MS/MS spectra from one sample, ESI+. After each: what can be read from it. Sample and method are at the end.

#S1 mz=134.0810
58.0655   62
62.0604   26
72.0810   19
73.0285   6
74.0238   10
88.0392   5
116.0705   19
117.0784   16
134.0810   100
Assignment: Composition C5H12NO3+; not identified further. It comes off at 0.2 min.
Peak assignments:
  58.0655 C3H8N+
  62.0604 C2H8NO+
  72.0810 C4H10N+
  73.0285 C3H5O2+
  74.0238 C2H4NO2+
  88.0392 C3H6NO2+
  116.0705 C5H10NO2+
  134.0810 precursor

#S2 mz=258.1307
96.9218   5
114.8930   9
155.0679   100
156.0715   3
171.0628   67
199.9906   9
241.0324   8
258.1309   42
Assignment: Unknown. It comes off at 0.3 min.

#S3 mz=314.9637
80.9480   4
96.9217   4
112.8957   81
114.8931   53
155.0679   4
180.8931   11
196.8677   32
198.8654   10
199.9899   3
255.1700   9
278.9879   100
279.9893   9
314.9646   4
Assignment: Not annotated. It comes off at 0.3 min.

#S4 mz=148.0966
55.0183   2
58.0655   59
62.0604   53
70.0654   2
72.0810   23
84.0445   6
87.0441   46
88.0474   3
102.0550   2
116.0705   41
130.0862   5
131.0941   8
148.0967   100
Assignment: Composition C6H14NO3+; not identified further. It comes off at 0.3 min.
Peak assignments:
  55.0183 C3H3O+
  58.0655 C3H8N+
  62.0604 C2H8NO+
  72.0810 C4H10N+
  84.0445 C4H6NO+
  87.0441 C4H7O2+
  116.0705 C5H10NO2+
  130.0862 C6H12NO2+
  148.0967 precursor

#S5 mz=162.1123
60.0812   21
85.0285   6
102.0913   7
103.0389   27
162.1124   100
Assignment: Composition C7H16NO3+; not identified further. It comes off at 0.2 min.
Peak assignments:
  60.0812 C3H10N+
  85.0285 C4H5O2+
  102.0913 C5H12NO+
  103.0389 C4H7O3+
  162.1124 precursor

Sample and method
Source given for the study: environmental samples
Acquired on: Q Exactive
Preparation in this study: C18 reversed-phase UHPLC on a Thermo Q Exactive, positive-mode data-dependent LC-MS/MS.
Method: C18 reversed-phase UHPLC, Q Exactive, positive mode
Data set: EMP 500 Metabolomics
